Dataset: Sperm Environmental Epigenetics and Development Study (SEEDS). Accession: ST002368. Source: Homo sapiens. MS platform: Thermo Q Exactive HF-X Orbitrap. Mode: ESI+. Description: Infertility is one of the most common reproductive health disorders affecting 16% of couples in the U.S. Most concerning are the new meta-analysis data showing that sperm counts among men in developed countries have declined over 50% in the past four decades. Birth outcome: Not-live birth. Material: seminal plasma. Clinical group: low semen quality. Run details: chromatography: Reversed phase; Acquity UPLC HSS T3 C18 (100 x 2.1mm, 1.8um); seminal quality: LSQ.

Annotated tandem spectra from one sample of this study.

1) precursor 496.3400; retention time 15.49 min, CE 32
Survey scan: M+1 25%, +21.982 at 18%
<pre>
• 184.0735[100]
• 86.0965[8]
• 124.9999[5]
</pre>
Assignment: The ion is C24H51NO7P+. Class: Glycerophospholipids.
Peak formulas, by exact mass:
- 86.0965 C5H12N+
- 124.9999 C2H6O4P+
- 184.0735 C5H15NO4P+

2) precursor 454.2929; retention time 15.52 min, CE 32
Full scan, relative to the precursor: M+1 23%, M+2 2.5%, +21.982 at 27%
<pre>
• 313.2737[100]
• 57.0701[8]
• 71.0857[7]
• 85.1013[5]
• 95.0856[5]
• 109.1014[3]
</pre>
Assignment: Level 3: LPE 16:0 | C21H44NO7P | [M+H]+. The spectrum gives chain length, not branching or attachment site.
Peak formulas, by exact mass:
- 57.0701 C4H9+
- 71.0857 C5H11+
- 85.1013 C6H13+
- 95.0856 C7H11+
- 313.2737 C19H37O3+ loss of C2H8NO4P

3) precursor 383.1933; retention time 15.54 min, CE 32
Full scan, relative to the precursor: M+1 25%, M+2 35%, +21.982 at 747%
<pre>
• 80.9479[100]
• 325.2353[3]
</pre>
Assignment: No confident match or formula.

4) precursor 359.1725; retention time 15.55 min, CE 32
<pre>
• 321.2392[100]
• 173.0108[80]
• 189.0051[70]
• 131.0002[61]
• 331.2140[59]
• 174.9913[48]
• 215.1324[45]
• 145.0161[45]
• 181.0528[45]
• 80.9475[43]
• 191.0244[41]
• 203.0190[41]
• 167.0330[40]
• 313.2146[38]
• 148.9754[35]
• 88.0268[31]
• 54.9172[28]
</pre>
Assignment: No confident match or formula.

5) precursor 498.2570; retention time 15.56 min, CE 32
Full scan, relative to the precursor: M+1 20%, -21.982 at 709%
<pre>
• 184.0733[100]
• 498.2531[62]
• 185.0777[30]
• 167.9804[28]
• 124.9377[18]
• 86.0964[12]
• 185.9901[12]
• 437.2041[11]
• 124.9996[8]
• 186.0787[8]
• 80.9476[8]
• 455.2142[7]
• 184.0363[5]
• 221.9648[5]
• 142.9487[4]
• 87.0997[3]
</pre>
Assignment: Unknown.

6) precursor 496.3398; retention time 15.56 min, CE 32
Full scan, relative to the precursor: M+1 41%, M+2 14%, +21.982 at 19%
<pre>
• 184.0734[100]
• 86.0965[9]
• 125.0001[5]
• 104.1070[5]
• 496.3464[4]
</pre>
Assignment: lysophosphatidylcholine; LPC 16:0; C24H50NO7P; [M+H]+.
Peak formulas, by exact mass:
- 86.0965 C5H12N+
- 104.1070 C5H14NO+
- 125.0001 C2H6O4P+
- 184.0734 C5H15NO4P+

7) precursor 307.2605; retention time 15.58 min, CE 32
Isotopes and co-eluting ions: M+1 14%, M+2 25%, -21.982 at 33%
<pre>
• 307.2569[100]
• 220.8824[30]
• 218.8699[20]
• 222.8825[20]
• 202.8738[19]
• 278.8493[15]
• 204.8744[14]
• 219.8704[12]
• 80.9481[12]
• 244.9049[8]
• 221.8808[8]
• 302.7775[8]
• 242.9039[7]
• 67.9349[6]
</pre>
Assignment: Unassigned.

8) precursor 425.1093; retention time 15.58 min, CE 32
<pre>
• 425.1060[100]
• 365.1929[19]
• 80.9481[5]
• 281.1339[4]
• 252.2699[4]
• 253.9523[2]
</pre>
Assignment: Not annotated.

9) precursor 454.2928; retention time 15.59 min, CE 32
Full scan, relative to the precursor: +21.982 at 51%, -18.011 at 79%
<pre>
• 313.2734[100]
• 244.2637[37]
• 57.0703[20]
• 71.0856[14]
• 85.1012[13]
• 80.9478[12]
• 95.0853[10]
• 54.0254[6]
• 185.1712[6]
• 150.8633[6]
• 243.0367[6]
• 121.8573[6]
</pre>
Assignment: Level 3: LPE 16:0 | C21H44NO7P | [M+H]+.
Peak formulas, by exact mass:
- 57.0703 C4H9+
- 71.0856 C5H11+
- 85.1012 C6H13+
- 95.0853 C7H11+
- 244.2637 C15H34NO+
- 313.2734 C19H37O3+ loss of C2H8NO4P

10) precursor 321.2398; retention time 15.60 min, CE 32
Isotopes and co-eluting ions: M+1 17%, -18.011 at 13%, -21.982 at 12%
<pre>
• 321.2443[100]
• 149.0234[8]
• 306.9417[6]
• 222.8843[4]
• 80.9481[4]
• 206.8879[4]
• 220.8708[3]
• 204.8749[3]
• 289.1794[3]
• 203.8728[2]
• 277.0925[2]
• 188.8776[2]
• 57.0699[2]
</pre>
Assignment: No confident match or formula.

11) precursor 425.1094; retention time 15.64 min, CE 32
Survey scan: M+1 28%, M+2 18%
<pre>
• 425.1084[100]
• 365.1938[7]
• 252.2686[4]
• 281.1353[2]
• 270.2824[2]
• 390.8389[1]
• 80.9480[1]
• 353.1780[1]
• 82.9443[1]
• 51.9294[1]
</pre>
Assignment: Unknown.

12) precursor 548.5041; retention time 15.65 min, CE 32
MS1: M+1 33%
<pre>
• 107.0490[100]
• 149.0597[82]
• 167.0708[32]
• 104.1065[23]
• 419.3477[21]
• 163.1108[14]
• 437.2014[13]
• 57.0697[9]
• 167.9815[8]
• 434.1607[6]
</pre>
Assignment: The ion is C35H66NO3+. Class: Fatty Acyls.
Peak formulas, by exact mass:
- 57.0697 C4H9+
- 107.0490 C7H7O+
- 149.0597 C9H9O2+
- 167.0708 C9H11O3+
